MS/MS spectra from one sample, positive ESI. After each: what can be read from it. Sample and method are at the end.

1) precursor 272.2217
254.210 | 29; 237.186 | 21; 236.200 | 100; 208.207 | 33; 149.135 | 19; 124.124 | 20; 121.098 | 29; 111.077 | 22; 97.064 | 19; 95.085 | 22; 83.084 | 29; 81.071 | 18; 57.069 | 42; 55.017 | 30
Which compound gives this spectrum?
Composition C15H30NO3+; not identified further. Confidence 0.96. RT = 883 s.
Fragment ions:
  254.210 C15H28NO2+ loss of H2O
  237.186 C15H25O2+ loss of H2O + NH3
  236.200 C15H26NO+ loss of 2 H2O
  208.207 C14H26N+ loss of CH2O2 + H2O
  97.064 C6H9O+ loss of C9H21NO2
  95.085 C7H11+ loss of C8H19NO3
  81.071 C6H9+ loss of C9H21NO3
  57.069 C4H9+
  55.017 C3H3O+

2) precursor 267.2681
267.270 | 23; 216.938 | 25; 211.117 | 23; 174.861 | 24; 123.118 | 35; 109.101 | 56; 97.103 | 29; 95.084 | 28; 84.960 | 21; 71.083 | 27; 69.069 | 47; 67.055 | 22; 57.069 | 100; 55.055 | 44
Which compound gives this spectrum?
Composition C18H35O+; not identified further. Confidence 1.00. RT = 889 s.
Fragment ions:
  267.270 C18H35O+ precursor
  123.118 C9H15+ loss of C9H20O
  109.101 C8H13+ loss of C10H22O
  97.103 C7H13+ loss of C11H22O
  95.084 C7H11+ loss of C11H24O
  69.069 C5H9+ loss of C13H26O
  67.055 C5H7+
  57.069 C4H9+
  55.055 C4H7+

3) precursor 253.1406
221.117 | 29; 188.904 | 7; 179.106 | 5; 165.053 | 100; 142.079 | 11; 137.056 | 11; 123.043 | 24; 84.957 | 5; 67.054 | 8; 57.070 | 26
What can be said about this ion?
C14H21O4+; most likely C14H20O4 as [M+H]+. No structure assigned. Confidence 0.95. RT = 901 s.
Fragment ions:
  221.117 C13H17O3+ loss of CH4O
  179.106 C11H15O2+ loss of C3H6O2
  165.053 C9H9O3+ loss of C5H12O
  123.043 C7H7O2+ loss of C7H14O2
  67.054 C5H7+ loss of C9H14O4
  57.070 C4H9+ loss of C10H12O4

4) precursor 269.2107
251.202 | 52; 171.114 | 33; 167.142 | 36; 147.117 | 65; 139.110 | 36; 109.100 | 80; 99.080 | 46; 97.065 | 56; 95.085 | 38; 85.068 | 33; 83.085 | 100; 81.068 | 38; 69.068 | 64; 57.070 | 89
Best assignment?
Best ion formula, uncertain: C16H29O3+. Confidence 0.89. RT = 907 s.
Fragment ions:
  251.202 C16H27O2+ loss of H2O
  167.142 C11H19O+ loss of C5H10O2
  147.117 C11H15+ loss of C5H14O3
  139.110 C9H15O+ loss of C7H14O2
  109.100 C8H13+ loss of C8H16O3
  99.080 C6H11O+ loss of C10H18O2
  97.065 C6H9O+ loss of C10H20O2
  95.085 C7H11+ loss of C9H18O3
  83.085 C6H11+ loss of C10H18O3
  81.068 C6H9+ loss of C10H20O3
  69.068 C5H9+
  57.070 C4H9+

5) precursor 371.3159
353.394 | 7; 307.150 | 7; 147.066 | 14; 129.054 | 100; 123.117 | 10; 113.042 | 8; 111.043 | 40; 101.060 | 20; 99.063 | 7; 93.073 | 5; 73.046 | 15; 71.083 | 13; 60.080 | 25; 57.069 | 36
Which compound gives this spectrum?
Composition C22H43O4+; not identified further. Confidence 0.98. RT = 946 s.
Fragment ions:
  147.066 C6H11O4+
  129.054 C6H9O3+
  123.117 C9H15+
  111.043 C6H7O2+
  101.060 C5H9O2+
  57.069 C4H9+

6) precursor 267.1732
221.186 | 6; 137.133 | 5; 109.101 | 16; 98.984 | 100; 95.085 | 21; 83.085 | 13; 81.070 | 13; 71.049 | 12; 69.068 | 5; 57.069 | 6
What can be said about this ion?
C12H28O4P+; most likely C12H27O4P as [M+H]+. No structure assigned. Confidence 0.94. RT = 946 s.
Possible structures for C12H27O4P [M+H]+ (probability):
  Dodecyl dihydrogen phosphate, CCCCCCCCCCCCOP(=O)(O)O, p=22%
  something else, p=78%
Fragment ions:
  137.133 C10H17+ loss of C2H11O4P
  109.101 C8H13+ loss of C4H15O4P
  98.984 H4O4P+ loss of C12H24
  95.085 C7H11+ loss of C5H17O4P
  83.085 C6H11+ loss of C6H17O4P
  81.070 C6H9+ loss of C6H19O4P
  71.049 C4H7O+ loss of C8H21O3P
  69.068 C5H9+ loss of C7H19O4P
  57.069 C4H9+

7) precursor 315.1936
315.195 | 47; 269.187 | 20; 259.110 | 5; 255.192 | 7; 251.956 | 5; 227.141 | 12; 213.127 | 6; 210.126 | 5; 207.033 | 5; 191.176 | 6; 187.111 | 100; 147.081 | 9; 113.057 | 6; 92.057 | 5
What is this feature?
Level 3: C20H26O3 | [M+H]+ | 1,4a-dimethyl-9-oxo-7-propan-2-yl-3,4,10,10a-tetrahydro-2H-phenanthrene-1-carboxylic acid or isomer | CC(C)c1ccc2c(c1)C(=O)CC1C(C)(C(=O)O)CCCC21C. RT = 960 s.
Fragment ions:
  315.195 C20H27O3+ precursor
  269.187 C19H25O+ loss of CH2O2
  227.141 C16H19O+ loss of C4H8O2
  213.127 C15H17O+ loss of C5H10O2
  187.111 C13H15O+ loss of C7H12O2
  147.081 C10H11O+ loss of C10H16O2

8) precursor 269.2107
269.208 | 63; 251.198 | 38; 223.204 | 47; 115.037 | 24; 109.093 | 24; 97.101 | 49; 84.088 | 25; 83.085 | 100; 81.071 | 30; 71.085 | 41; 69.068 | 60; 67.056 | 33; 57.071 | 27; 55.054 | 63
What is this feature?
Best ion formula, uncertain: C16H29O3+. Confidence 0.84. RT = 969 s.
Fragment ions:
  269.208 C16H29O3+ precursor
  251.198 C16H27O2+ loss of H2O
  223.204 C15H27O+ loss of CH2O2
  115.037 C5H7O3+ loss of C11H22
  97.101 C7H13+ loss of C9H16O3
  83.085 C6H11+ loss of C10H18O3
  81.071 C6H9+ loss of C10H20O3
  71.085 C5H11+ loss of C11H18O3
  69.068 C5H9+
  67.056 C5H7+
  57.071 C4H9+
  55.054 C4H7+

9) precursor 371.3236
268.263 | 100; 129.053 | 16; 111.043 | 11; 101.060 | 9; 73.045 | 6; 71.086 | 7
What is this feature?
Composition C21H43N2O3+; not identified further. Confidence 1.00. RT = 977 s.
Fragment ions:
  268.263 C17H34NO+ loss of C4H9NO2
  129.053 C6H9O3+
  111.043 C6H7O2+
  101.060 C5H9O2+
  71.086 C5H11+

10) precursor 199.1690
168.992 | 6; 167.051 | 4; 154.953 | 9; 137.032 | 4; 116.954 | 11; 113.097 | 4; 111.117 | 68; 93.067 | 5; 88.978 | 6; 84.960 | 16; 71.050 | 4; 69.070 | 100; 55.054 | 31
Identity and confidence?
Composition C12H23O2+; not identified further. Confidence 1.00. RT = 980 s.
Possible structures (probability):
  CC(C)C(=O)OCC(C)(C)C(O)C(C)C as [M+H-H2O]+, p=16%
  (1-hydroxy-2,2,4-trimethylpentan-3-yl) 2-methylpropanoate, CC(C)C(=O)OC(C(C)C)C(C)(C)CO as [M+H-H2O]+, p=7%
  [(Z)-oct-5-enyl] 2-methylpropanoate, CCC=CCCCCOC(=O)C(C)C as [M+H]+, p=4%
  something else, p=73%
Fragment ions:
  113.097 C7H13O+ loss of C5H10O
  111.117 C8H15+ loss of C4H8O2
  71.050 C4H7O+ loss of C8H16O
  69.070 C5H9+ loss of C7H14O2
  55.054 C4H7+ loss of C8H16O2

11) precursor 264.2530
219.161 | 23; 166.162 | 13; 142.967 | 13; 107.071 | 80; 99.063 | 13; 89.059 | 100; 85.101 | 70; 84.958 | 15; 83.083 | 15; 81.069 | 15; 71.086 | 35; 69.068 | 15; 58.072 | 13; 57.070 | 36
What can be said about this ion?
Composition C14H34NO3+; not identified further. Confidence 0.91. RT = 984 s.
Fragment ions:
  107.071 C4H11O3+ loss of C10H23N
  85.101 C6H13+ loss of C8H21NO3
  81.069 C6H9+ loss of C8H25NO3
  71.086 C5H11+ loss of C9H23NO3
  69.068 C5H9+ loss of C9H25NO3
  57.070 C4H9+

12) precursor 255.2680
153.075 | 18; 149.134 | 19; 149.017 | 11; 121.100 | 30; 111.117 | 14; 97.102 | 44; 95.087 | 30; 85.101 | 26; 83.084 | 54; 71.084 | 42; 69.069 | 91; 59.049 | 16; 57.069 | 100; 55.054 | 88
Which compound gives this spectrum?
Composition C17H35O+; not identified further. Confidence 0.95. RT = 1046 s.
Fragment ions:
  111.117 C8H15+ loss of C9H20O
  97.102 C7H13+ loss of C10H22O
  95.087 C7H11+ loss of C10H24O
  85.101 C6H13+ loss of C11H22O
  83.084 C6H11+ loss of C11H24O
  71.084 C5H11+ loss of C12H24O
  69.069 C5H9+ loss of C12H26O
  59.049 C3H7O+ loss of C14H28
  57.069 C4H9+ loss of C13H26O
  55.054 C4H7+

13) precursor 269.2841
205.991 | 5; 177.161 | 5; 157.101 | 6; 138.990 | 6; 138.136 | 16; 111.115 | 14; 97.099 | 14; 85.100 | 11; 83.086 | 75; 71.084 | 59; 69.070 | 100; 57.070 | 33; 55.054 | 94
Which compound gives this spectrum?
Composition C18H37O+; not identified further. Confidence 1.00. RT = 1047 s.
Fragment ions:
  111.115 C8H15+ loss of C10H22O
  97.099 C7H13+ loss of C11H24O
  85.100 C6H13+ loss of C12H24O
  83.086 C6H11+ loss of C12H26O
  71.084 C5H11+ loss of C13H26O
  69.070 C5H9+
  57.070 C4H9+
  55.054 C4H7+

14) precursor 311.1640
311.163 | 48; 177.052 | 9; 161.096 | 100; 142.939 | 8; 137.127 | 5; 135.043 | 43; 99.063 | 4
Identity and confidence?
C20H22O3, seen as [M+H]+; assigned to Avobenzone, COc1ccc(C(=O)CC(=O)c2ccc(C(C)(C)C)cc2)cc1. Class: Linear 1,3-diarylpropanoids. Confidence 0.94. RT = 1048 s.
Possible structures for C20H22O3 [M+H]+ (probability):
  Avobenzone, COc1ccc(C(=O)CC(=O)c2ccc(C(C)(C)C)cc2)cc1, p=94%
  something else, p=6%
Fragment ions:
  311.163 C20H23O3+ precursor
  161.096 C11H13O+ (piece *C(=O)c1ccc(C(C)(C)C)cc1)
  135.043 C8H7O2+ methylenedioxybenzyl or methoxybenzoyl

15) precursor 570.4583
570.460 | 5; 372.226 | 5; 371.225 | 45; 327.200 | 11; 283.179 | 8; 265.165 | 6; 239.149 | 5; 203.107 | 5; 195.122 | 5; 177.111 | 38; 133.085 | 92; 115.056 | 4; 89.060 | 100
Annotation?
C29H64NO9+; most likely C29H60O9 as [M+NH4]+. No structure assigned. Confidence 0.94. RT = 1059 s.
Possible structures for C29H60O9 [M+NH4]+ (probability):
  CCCCCCCCCCCC(C)OCCOCCOCCOCCOCCOCCOCCOCCO, p=26%
  CCCCCCCCCCCCCOCCOCCOCCOCCOCCOCCOCCOCCO, p=14%
  CCCCCCCCCCC(CC)OCCOCCOCCOCCOCCOCCOCCOCCO (in silico), p=4%
  CCCCCCC(CCCCCC)OCCOCCOCCOCCOCCOCCOCCOCCO (in silico), p=3%
  something else, p=53%
Fragment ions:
  570.460 C29H64NO9+ precursor
  371.225 C16H35O9+ loss of C13H29N
  327.200 C14H31O8+
  265.165 C12H25O6+
  239.149 C10H23O6+
  203.107 C13H15O2+
  195.122 C8H19O5+
  177.111 C8H17O4+
  133.085 C6H13O3+
  115.056 C9H7+
  89.060 C4H9O2+

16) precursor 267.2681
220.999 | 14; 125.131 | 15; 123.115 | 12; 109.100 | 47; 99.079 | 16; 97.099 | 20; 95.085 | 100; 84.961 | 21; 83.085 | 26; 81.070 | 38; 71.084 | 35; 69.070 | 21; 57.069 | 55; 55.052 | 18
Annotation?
Composition C18H35O+; not identified further. Confidence 1.00. RT = 1075 s.
Fragment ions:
  125.131 C9H17+ loss of C9H18O
  109.100 C8H13+ loss of C10H22O
  99.079 C6H11O+ loss of C12H24
  95.085 C7H11+ loss of C11H24O
  83.085 C6H11+ loss of C12H24O
  81.070 C6H9+ loss of C12H26O
  71.084 C5H11+ loss of C13H24O
  69.070 C5H9+ loss of C13H26O
  57.069 C4H9+

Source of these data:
Acquired on: 6545 Q-TOF LC/MS
Study design: Bronchoalveolar lavage fluid from mice with or without induced acute respiratory distress syndrome (ARDS) was profiled by untargeted metabolomics. ARDS mice were treated with engineered extracellular vesicles carrying IL10 or IL4, compared with LPS-only and sham groups and healthy controls.
Run type: blank
Study: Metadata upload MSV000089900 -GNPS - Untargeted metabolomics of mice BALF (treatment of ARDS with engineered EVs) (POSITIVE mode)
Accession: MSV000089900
